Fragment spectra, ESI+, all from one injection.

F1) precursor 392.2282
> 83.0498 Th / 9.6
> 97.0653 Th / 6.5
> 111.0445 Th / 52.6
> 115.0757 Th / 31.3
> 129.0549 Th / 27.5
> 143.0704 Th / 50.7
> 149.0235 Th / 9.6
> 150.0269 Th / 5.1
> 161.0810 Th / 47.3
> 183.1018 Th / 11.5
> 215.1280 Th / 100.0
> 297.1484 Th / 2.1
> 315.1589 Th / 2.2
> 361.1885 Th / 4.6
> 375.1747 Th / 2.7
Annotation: Ion C18H34NO8+, likely [M+NH4]+ of C18H30O8; structure open. It comes off at 567 s.
Ranked candidates for C18H30O8 [M+NH4]+: COC(=O)CCCCC(=O)OCCCCOC(=O)CCCCC(=O)OC 0.31 | not listed 0.69
Fragment ions: 83.0498: C5H7O+ | 97.0653: C6H9O+ | 111.0445: C6H7O2+ | 115.0757: C6H11O2+ | 129.0549: C6H9O3+ | 143.0704: C7H11O3+ | 149.0235: C8H5O3+ | 161.0810: C7H13O4+ | 183.1018: C10H15O3+ | 215.1280: C11H19O4+

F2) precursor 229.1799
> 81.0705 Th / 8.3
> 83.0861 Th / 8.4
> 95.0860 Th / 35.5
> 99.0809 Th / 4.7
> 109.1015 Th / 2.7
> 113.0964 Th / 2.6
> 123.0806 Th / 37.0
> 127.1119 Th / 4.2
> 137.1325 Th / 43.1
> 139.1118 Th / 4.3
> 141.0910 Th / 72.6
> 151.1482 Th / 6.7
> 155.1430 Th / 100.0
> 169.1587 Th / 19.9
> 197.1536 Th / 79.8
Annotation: Ion C13H25O3+, likely [M+H]+ of C13H24O3; structure open. It comes off at 573 s.
Fragment ions: 81.0705: C6H9+ | 83.0861: C6H11+ | 95.0860: C7H11+ | 99.0809: C6H11O+ | 123.0806: C8H11O+ | 127.1119: C8H15O+ | 137.1325: C10H17+ | 139.1118: C9H15O+ | 141.0910: C8H13O2+ | 151.1482: C11H19+ | 155.1430: C10H19O+ | 169.1587: C11H21O+ | 197.1536: C12H21O2+

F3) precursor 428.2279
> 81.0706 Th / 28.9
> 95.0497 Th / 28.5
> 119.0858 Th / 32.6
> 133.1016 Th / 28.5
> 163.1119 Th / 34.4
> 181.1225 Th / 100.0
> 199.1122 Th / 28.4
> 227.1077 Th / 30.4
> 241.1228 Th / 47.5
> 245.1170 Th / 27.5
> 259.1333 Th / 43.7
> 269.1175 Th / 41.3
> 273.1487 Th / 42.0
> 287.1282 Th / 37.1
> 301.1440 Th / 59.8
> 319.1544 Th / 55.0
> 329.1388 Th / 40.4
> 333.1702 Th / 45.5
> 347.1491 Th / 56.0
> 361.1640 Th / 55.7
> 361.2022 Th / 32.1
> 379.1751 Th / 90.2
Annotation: Ion C21H34NO8+, likely [M+NH4]+ of C21H30O8; structure open. It comes off at 558 s.
Fragment ions: 81.0706: C6H9+ | 95.0497: C6H7O+ | 119.0858: C9H11+ | 133.1016: C10H13+ | 163.1119: C11H15O+ | 181.1225: C11H17O2+ | 199.1122: C14H15O+ | 227.1077: C15H15O2+ | 301.1440: C18H21O4+ | 319.1544: C18H23O5+ | 329.1388: C19H21O5+ | 333.1702: C19H25O5+ | 347.1491: C19H23O6+

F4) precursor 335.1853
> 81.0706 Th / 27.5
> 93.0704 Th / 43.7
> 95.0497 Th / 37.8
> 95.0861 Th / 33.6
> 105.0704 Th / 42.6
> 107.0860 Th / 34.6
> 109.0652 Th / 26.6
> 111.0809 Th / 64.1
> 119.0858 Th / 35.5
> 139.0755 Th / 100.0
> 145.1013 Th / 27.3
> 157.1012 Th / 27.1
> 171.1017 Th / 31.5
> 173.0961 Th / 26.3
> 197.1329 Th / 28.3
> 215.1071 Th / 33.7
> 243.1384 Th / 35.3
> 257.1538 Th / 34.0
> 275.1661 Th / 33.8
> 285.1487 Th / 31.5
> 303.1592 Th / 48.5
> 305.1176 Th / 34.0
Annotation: Ion formula C19H27O5+; adduct and structure open. It comes off at 561 s.
Fragment ions: 81.0706: C6H9+ | 93.0704: C7H9+ | 95.0497: C6H7O+ | 95.0861: C7H11+ | 105.0704: C8H9+ | 107.0860: C8H11+ | 109.0652: C7H9O+ | 111.0809: C7H11O+ | 119.0858: C9H11+ | 139.0755: C8H11O2+ | 145.1013: C11H13+ | 157.1012: C12H13+ | 171.1017: C9H15O3+ | 173.0961: C12H13O+ | 197.1329: C15H17+ | 215.1071: C14H15O2+ | 243.1384: C16H19O2+ | 257.1538: C17H21O2+ | 275.1661: C17H23O3+ | 285.1487: C18H21O3+ | 303.1592: C18H23O4+

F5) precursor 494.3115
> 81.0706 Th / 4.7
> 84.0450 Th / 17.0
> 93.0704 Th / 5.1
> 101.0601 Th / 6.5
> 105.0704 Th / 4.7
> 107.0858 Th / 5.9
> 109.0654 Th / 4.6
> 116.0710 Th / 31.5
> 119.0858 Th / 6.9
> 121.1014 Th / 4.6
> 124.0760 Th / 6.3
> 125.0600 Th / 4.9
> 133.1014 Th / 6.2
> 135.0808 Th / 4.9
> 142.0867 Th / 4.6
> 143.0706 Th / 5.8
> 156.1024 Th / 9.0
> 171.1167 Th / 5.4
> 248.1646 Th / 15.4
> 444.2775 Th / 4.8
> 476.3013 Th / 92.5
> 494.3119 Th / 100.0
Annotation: Ion formula C27H44NO7+; adduct and structure open. It comes off at 557 s.
Fragment ions: 81.0706: C6H9+ | 84.0450: C4H6NO+ | 93.0704: C7H9+ | 101.0601: C5H9O2+ | 105.0704: C8H9+ | 107.0858: C8H11+ | 109.0654: C7H9O+ | 116.0710: C5H10NO2+ | 119.0858: C9H11+ | 121.1014: C9H13+ | 124.0760: C7H10NO+ | 125.0600: C7H9O2+ | 133.1014: C10H13+ | 135.0808: C9H11O+ | 142.0867: C7H12NO2+ | 143.0706: C7H11O3+ | 156.1024: C8H14NO2+ | 171.1167: C13H15+ | 248.1646: C15H22NO2+ | 476.3013: C27H42NO6+ | 494.3119: precursor

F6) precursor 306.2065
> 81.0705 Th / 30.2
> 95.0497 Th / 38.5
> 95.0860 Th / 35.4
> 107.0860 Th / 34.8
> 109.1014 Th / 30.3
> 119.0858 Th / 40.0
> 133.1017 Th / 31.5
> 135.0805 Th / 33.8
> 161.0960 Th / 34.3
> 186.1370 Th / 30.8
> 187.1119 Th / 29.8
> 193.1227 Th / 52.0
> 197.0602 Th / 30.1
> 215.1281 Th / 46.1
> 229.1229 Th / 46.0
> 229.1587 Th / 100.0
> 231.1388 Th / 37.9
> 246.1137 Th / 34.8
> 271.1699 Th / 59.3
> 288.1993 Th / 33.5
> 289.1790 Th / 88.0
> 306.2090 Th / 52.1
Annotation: Ion formula C18H28NO3+; adduct and structure open. It comes off at 570 s.
Fragment ions: 81.0705: C6H9+ | 95.0497: C6H7O+ | 95.0860: C7H11+ | 107.0860: C8H11+ | 109.1014: C8H13+ | 119.0858: C9H11+ | 133.1017: C10H13+ | 135.0805: C9H11O+ | 161.0960: C11H13O+ | 187.1119: C13H15O+ | 193.1227: C12H17O2+ | 229.1229: C15H17O2+ | 229.1587: C16H21O+ | 231.1388: C15H19O2+ | 271.1699: C18H23O2+ | 306.2090: precursor

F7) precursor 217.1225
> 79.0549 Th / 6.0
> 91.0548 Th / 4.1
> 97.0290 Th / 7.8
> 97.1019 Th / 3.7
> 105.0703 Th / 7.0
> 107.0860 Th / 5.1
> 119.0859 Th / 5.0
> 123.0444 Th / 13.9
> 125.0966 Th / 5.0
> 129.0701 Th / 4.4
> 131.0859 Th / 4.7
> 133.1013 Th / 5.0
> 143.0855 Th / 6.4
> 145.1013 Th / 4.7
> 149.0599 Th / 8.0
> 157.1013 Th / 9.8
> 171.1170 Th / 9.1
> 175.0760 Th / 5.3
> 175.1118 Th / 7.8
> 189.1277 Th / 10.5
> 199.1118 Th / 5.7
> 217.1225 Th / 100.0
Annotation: Ion formula C14H17O2+; adduct and structure open. It comes off at 574 s.
Fragment ions: 79.0549: C6H7+ | 91.0548: C7H7+ | 97.0290: C5H5O2+ | 97.1019: C7H13+ | 105.0703: C8H9+ | 107.0860: C8H11+ | 119.0859: C9H11+ | 123.0444: C7H7O2+ | 125.0966: C8H13O+ | 129.0701: C10H9+ | 131.0859: C10H11+ | 133.1013: C10H13+ | 143.0855: C11H11+ | 145.1013: C11H13+ | 149.0599: C9H9O2+ | 157.1013: C12H13+ | 171.1170: C13H15+ | 175.0760: C11H11O2+ | 175.1118: C12H15O+ | 189.1277: C13H17O+ | 199.1118: C14H15O+ | 217.1225: precursor

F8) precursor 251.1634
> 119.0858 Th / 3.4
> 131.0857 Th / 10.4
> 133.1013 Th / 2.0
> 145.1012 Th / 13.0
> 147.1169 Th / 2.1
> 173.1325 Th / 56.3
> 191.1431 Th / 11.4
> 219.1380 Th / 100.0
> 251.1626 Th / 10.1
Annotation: Ion C15H23O3+, likely [M+H]+ of C15H22O3; structure open. It comes off at 574 s.
Ranked candidates for C15H22O3 [M+H]+: C=C1C2CCC(C)(C)C1CCC(=O)C2C(=O)OC 0.06 | 3-(2-adamantyl)-2-(methoxymethyl)prop-2-enoic acid, COCC(=CC1C2CC3CC(C2)CC1C3)C(=O)O 0.04 | not listed 0.90
Fragment ions: 131.0857: C10H11+ | 145.1012: C11H13+ | 173.1325: C13H17+ | 191.1431: C13H19O+ | 219.1380: C14H19O2+ | 251.1626: precursor

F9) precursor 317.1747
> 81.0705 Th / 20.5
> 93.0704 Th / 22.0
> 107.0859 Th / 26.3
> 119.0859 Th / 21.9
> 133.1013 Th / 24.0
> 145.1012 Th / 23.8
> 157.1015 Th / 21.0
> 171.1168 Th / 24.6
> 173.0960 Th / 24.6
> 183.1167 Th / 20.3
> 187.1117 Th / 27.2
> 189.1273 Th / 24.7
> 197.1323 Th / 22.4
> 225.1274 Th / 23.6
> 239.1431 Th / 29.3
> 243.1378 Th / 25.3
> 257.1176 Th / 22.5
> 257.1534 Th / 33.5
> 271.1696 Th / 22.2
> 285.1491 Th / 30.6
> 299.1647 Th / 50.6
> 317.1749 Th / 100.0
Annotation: Ion formula C19H25O4+; adduct and structure open. It comes off at 561 s.
Fragment ions: 81.0705: C6H9+ | 93.0704: C7H9+ | 107.0859: C8H11+ | 119.0859: C9H11+ | 133.1013: C10H13+ | 145.1012: C11H13+ | 157.1015: C12H13+ | 171.1168: C13H15+ | 173.0960: C12H13O+ | 183.1167: C14H15+ | 187.1117: C13H15O+ | 189.1273: C13H17O+ | 197.1323: C15H17+ | 225.1274: C16H17O+ | 239.1431: C17H19O+ | 257.1176: C16H17O3+ | 271.1696: C18H23O2+ | 285.1491: C18H21O3+ | 299.1647: C19H23O3+ | 317.1749: precursor

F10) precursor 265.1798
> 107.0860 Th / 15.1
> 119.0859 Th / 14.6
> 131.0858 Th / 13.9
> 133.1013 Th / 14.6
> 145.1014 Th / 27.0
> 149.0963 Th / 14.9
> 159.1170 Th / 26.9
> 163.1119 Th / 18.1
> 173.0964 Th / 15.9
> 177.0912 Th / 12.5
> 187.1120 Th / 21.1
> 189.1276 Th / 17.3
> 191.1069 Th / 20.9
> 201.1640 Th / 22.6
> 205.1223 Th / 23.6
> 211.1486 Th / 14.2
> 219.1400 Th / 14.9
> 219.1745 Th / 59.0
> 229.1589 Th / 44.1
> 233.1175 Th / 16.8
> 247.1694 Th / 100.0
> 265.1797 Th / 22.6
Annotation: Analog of parthenolide (C=C1C(=O)OC2C1CCC(C)=CCCC1(C)OC21); mass difference +16.0313, +CH4. Formula C16H24O3, [M+H]+. Treat the relationship as a lead only. It comes off at 562 s.
Fragment ions: 107.0860: C8H11+ | 119.0859: C9H11+ | 131.0858: C10H11+ | 133.1013: C10H13+ | 145.1014: C11H13+ | 149.0963: C10H13O+ | 159.1170: C12H15+ | 163.1119: C11H15O+ | 187.1120: C13H15O+ | 189.1276: C13H17O+ | 191.1069: C12H15O2+ | 201.1640: C15H21+ | 205.1223: C13H17O2+ | 211.1486: C16H19+ | 219.1745: C15H23O+ | 229.1589: C16H21O+ | 247.1694: C16H23O2+ | 265.1797: precursor

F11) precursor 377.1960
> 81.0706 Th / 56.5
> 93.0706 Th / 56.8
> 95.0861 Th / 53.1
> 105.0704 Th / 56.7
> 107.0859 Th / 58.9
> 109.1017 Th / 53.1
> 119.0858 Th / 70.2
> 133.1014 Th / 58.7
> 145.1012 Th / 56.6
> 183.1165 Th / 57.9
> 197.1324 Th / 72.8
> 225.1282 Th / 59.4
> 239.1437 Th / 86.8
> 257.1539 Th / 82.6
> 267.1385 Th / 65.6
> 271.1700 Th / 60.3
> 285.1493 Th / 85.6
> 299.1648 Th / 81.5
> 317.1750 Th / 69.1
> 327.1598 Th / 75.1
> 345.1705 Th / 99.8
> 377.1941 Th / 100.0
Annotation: No confident match or formula. It comes off at 577 s.

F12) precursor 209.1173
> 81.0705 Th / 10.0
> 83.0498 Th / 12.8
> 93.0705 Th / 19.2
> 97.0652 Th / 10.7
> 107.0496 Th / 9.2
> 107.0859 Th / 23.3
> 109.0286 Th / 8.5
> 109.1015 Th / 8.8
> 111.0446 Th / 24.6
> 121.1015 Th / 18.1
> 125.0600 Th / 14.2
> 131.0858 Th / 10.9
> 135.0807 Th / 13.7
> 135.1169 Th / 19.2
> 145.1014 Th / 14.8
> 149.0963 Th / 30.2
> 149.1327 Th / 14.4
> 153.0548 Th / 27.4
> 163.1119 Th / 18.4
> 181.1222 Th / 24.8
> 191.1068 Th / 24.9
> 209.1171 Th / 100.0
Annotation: Ion formula C12H17O3+; adduct and structure open. It comes off at 555 s.
Fragment ions: 81.0705: C6H9+ | 83.0498: C5H7O+ | 93.0705: C7H9+ | 97.0652: C6H9O+ | 107.0496: C7H7O+ | 107.0859: C8H11+ | 109.0286: C6H5O2+ | 109.1015: C8H13+ | 111.0446: C6H7O2+ | 121.1015: C9H13+ | 125.0600: C7H9O2+ | 131.0858: C10H11+ | 135.0807: C9H11O+ | 135.1169: C10H15+ | 145.1014: C11H13+ | 149.0963: C10H13O+ | 153.0548: C8H9O3+ | 163.1119: C11H15O+ | 181.1222: C11H17O2+ | 191.1068: C12H15O2+ | 209.1171: precursor

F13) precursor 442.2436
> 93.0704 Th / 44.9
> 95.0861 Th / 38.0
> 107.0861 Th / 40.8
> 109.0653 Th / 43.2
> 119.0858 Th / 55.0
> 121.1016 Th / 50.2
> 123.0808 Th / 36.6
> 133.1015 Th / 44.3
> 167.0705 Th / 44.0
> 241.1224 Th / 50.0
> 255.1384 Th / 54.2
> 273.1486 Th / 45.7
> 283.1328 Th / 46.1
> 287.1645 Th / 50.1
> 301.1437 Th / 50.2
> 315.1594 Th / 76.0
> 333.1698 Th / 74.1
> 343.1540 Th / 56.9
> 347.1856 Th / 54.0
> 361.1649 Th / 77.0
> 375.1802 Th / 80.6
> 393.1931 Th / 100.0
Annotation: Ion C22H36NO8+, likely [M+NH4]+ of C22H32O8; structure open. It comes off at 570 s.
Fragment ions: 93.0704: C7H9+ | 95.0861: C7H11+ | 107.0861: C8H11+ | 109.0653: C7H9O+ | 119.0858: C9H11+ | 121.1016: C9H13+ | 123.0808: C8H11O+ | 133.1015: C10H13+ | 167.0705: C9H11O3+ | 241.1224: C16H17O2+ | 315.1594: C19H23O4+ | 347.1856: C20H27O5+ | 361.1649: C20H25O6+ | 393.1931: C21H29O7+

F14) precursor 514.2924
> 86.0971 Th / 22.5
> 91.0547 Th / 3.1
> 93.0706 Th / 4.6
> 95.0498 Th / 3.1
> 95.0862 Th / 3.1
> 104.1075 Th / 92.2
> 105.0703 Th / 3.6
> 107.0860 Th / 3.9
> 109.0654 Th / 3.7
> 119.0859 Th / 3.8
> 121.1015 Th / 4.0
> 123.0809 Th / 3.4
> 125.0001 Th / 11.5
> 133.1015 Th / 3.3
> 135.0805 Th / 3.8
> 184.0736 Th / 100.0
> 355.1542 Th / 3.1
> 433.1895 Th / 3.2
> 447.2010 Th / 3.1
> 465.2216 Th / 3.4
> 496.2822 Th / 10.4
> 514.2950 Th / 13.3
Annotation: [M+H]+ of LPC 18:5, C26H44NO7P (rule-based lipid annotation). It comes off at 564 s.
Fragment ions: 86.0971: C5H12N+ | 93.0706: C7H9+ | 104.1075: C5H14NO+ | 125.0001: C2H6O4P+ | 184.0736: C5H15NO4P+ | 514.2950: precursor

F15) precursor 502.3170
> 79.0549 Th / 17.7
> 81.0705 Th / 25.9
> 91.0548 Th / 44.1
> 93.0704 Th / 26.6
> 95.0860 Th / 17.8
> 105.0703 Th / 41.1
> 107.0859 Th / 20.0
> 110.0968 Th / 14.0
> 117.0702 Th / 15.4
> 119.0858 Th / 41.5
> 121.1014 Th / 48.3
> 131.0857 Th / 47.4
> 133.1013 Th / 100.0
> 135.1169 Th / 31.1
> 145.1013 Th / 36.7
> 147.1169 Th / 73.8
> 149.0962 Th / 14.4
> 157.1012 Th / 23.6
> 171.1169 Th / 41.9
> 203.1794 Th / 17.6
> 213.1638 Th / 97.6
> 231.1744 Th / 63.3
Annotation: Ion formula C29H44NO6+; adduct and structure open. It comes off at 559 s.
Fragment ions: 79.0549: C6H7+ | 81.0705: C6H9+ | 91.0548: C7H7+ | 93.0704: C7H9+ | 95.0860: C7H11+ | 105.0703: C8H9+ | 107.0859: C8H11+ | 110.0968: C7H12N+ | 117.0702: C9H9+ | 119.0858: C9H11+ | 121.1014: C9H13+ | 131.0857: C10H11+ | 133.1013: C10H13+ | 135.1169: C10H15+ | 145.1013: C11H13+ | 147.1169: C11H15+ | 149.0962: C10H13O+ | 157.1012: C12H13+ | 171.1169: C13H15+ | 203.1794: C15H23+ | 213.1638: C16H21+ | 231.1744: C16H23O+

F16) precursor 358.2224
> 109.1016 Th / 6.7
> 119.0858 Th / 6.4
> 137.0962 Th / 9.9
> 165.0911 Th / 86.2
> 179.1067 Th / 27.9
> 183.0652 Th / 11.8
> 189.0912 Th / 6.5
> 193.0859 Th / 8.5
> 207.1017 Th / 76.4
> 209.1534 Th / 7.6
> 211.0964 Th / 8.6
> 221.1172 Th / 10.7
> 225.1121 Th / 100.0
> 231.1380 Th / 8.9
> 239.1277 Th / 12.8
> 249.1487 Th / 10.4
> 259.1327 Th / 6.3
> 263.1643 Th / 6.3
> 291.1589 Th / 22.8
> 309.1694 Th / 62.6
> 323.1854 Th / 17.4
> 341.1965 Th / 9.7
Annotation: Ion C18H32NO6+, likely [M+NH4]+ of C18H28O6; structure open. It comes off at 558 s.
Fragment ions: 109.1016: C8H13+ | 119.0858: C9H11+ | 137.0962: C9H13O+ | 165.0911: C10H13O2+ | 179.1067: C11H15O2+ | 183.0652: C9H11O4+ | 189.0912: C12H13O2+ | 193.0859: C11H13O3+ | 209.1534: C13H21O2+ | 211.0964: C11H15O4+ | 225.1121: C12H17O4+ | 231.1380: C15H19O2+ | 239.1277: C13H19O4+ | 249.1487: C15H21O3+ | 263.1643: C16H23O3+ | 341.1965: C18H29O6+

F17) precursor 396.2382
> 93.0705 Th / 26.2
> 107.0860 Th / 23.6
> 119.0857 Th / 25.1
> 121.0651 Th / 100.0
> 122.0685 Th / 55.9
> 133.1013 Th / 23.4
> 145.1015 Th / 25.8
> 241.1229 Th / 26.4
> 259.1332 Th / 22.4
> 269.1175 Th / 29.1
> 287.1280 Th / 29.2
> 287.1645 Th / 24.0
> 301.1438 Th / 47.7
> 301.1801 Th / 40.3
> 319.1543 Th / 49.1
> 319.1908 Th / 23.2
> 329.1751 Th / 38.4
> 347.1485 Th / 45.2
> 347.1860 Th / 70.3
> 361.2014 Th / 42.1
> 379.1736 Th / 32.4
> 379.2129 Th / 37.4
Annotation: Ion C21H34NO6+, likely [M+NH4]+ of C21H30O6; structure open. It comes off at 560 s.
Fragment ions: 93.0705: C7H9+ | 107.0860: C8H11+ | 119.0857: C9H11+ | 121.0651: C8H9O+ | 133.1013: C10H13+ | 145.1015: C11H13+ | 287.1645: C18H23O3+ | 301.1438: C18H21O4+ | 301.1801: C19H25O3+ | 319.1543: C18H23O5+ | 319.1908: C19H27O4+ | 329.1751: C20H25O4+ | 347.1860: C20H27O5+ | 361.2014: C21H29O5+ | 379.2129: C21H31O6+

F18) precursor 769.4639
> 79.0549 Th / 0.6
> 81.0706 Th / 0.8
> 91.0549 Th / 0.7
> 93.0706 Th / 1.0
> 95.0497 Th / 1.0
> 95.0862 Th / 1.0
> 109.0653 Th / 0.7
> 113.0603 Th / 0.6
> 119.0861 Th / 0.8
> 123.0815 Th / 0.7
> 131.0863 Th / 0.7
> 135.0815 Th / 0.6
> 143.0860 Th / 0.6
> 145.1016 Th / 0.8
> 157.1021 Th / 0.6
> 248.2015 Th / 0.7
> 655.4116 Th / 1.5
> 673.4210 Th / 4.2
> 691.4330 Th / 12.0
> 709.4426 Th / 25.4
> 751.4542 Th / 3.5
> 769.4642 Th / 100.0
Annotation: Unassigned. It comes off at 566 s.

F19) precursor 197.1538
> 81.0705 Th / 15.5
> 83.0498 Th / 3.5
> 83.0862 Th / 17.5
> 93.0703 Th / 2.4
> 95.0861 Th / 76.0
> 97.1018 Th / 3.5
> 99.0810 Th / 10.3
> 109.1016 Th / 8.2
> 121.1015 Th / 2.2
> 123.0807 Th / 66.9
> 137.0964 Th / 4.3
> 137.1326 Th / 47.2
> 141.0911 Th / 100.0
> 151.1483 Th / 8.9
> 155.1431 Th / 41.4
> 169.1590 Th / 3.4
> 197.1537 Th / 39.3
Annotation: Ion formula C12H21O2+; adduct and structure open. It comes off at 573 s.
Fragment ions: 81.0705: C6H9+ | 83.0862: C6H11+ | 95.0861: C7H11+ | 99.0810: C6H11O+ | 109.1016: C8H13+ | 123.0807: C8H11O+ | 137.0964: C9H13O+ | 137.1326: C10H17+ | 141.0911: C8H13O2+ | 151.1483: C11H19+ | 155.1431: C10H19O+ | 197.1537: precursor

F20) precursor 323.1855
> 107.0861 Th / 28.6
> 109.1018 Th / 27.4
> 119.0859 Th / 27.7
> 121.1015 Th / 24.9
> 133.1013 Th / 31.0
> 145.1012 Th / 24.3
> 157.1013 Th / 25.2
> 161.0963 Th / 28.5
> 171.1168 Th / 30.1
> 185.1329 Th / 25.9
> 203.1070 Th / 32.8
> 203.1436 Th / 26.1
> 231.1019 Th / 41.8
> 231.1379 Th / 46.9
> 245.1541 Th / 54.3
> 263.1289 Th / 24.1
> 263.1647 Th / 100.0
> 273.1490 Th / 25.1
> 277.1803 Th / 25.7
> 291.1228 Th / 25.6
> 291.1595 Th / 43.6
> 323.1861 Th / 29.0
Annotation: Ion formula C18H27O5+; adduct and structure open. It comes off at 569 s.
Fragment ions: 107.0861: C8H11+ | 109.1018: C8H13+ | 119.0859: C9H11+ | 121.1015: C9H13+ | 133.1013: C10H13+ | 145.1012: C11H13+ | 157.1013: C12H13+ | 161.0963: C11H13O+ | 171.1168: C13H15+ | 185.1329: C14H17+ | 203.1070: C13H15O2+ | 203.1436: C14H19O+ | 231.1379: C15H19O2+ | 245.1541: C16H21O2+ | 263.1289: C15H19O4+ | 263.1647: C16H23O3+ | 273.1490: C17H21O3+ | 277.1803: C17H25O3+ | 291.1595: C17H23O4+ | 323.1861: precursor

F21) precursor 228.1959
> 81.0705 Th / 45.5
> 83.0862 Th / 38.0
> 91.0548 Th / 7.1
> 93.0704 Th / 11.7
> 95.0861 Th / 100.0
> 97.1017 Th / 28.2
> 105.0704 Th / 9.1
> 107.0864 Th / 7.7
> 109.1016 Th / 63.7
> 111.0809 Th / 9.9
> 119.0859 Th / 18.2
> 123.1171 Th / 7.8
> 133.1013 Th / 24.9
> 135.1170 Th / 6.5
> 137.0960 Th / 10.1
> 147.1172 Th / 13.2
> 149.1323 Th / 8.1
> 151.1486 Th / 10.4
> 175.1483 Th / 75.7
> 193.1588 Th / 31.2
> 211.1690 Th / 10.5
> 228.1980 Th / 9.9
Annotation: Ion formula C13H26NO2+; adduct and structure open. It comes off at 564 s.
Fragment ions: 81.0705: C6H9+ | 83.0862: C6H11+ | 91.0548: C7H7+ | 93.0704: C7H9+ | 95.0861: C7H11+ | 97.1017: C7H13+ | 105.0704: C8H9+ | 107.0864: C8H11+ | 109.1016: C8H13+ | 111.0809: C7H11O+ | 119.0859: C9H11+ | 123.1171: C9H15+ | 133.1013: C10H13+ | 135.1170: C10H15+ | 147.1172: C11H15+ | 149.1323: C11H17+ | 151.1486: C11H19+ | 175.1483: C13H19+ | 193.1588: C13H21O+ | 211.1690: C13H23O2+ | 228.1980: precursor

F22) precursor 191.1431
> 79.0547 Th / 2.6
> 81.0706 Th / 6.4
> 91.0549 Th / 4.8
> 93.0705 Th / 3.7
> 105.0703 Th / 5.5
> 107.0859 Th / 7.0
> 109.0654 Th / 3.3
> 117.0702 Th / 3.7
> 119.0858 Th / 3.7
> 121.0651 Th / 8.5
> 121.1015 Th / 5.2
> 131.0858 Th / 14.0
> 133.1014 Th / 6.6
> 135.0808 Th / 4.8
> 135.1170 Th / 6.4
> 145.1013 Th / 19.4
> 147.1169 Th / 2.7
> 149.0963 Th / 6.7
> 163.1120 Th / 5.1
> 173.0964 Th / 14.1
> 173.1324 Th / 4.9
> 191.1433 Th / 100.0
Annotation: Ion formula C13H19O+; adduct and structure open. It comes off at 556 s.
Fragment ions: 79.0547: C6H7+ | 81.0706: C6H9+ | 91.0549: C7H7+ | 93.0705: C7H9+ | 105.0703: C8H9+ | 107.0859: C8H11+ | 109.0654: C7H9O+ | 117.0702: C9H9+ | 119.0858: C9H11+ | 121.0651: C8H9O+ | 121.1015: C9H13+ | 131.0858: C10H11+ | 133.1014: C10H13+ | 135.0808: C9H11O+ | 135.1170: C10H15+ | 145.1013: C11H13+ | 147.1169: C11H15+ | 149.0963: C10H13O+ | 163.1120: C11H15O+ | 173.1324: C13H17+ | 191.1433: precursor

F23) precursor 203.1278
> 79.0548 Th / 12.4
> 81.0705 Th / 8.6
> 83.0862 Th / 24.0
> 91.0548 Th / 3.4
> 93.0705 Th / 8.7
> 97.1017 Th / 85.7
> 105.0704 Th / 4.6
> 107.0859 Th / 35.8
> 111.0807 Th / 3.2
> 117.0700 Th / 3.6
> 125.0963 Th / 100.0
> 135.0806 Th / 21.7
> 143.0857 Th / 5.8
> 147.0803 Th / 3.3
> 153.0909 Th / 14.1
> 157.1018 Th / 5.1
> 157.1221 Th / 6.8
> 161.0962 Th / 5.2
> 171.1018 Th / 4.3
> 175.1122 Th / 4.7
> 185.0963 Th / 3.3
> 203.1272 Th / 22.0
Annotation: Ion formula C10H19O4+; adduct and structure open. May be an in-source fragment. It comes off at 555 s.
Fragment ions: 79.0548: C6H7+ | 81.0705: C6H9+ | 83.0862: C6H11+ | 93.0705: C7H9+ | 97.1017: C7H13+ | 105.0704: C8H9+ | 107.0859: C8H11+ | 125.0963: C8H13O+ | 135.0806: C9H11O+ | 153.0909: C9H13O2+ | 157.1221: C9H17O2+ | 171.1018: C9H15O3+ | 203.1272: precursor

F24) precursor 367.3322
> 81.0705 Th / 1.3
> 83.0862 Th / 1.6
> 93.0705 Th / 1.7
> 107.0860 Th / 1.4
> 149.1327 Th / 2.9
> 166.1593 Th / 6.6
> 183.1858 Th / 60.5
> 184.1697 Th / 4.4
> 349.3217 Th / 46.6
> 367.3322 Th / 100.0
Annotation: Ion formula C22H43N2O2+; adduct and structure open. Likely class: Lactams. It comes off at 572 s.
Fragment ions: 149.1327: C11H17+ | 166.1593: C11H20N+ | 183.1858: C11H23N2+ | 184.1697: C11H22NO+ | 349.3217: C22H41N2O+ | 367.3322: precursor

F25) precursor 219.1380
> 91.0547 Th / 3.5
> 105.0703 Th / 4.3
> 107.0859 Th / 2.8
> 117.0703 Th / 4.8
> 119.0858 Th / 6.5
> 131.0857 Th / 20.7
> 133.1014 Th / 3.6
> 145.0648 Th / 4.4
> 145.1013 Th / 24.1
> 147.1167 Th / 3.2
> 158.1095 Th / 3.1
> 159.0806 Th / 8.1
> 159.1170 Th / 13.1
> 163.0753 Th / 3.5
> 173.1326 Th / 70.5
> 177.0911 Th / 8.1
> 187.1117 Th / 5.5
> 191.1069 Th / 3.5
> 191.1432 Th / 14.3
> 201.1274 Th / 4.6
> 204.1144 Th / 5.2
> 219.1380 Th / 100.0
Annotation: Ion formula C14H19O2+; adduct and structure open. May be an in-source fragment. It comes off at 575 s.
Fragment ions: 91.0547: C7H7+ | 105.0703: C8H9+ | 117.0703: C9H9+ | 119.0858: C9H11+ | 131.0857: C10H11+ | 133.1014: C10H13+ | 145.0648: C10H9O+ | 145.1013: C11H13+ | 147.1167: C11H15+ | 159.0806: C11H11O+ | 159.1170: C12H15+ | 163.0753: C10H11O2+ | 173.1326: C13H17+ | 177.0911: C11H13O2+ | 187.1117: C13H15O+ | 191.1069: C12H15O2+ | 191.1432: C13H19O+ | 201.1274: C14H17O+ | 219.1380: precursor

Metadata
Source given for the study: environmental samples
Instrument: Q Exactive
Study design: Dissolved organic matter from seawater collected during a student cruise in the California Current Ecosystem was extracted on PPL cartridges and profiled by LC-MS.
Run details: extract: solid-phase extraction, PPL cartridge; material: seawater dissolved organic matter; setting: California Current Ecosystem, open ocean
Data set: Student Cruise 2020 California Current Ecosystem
Tags: DOM, Ocean, CCE
Accession: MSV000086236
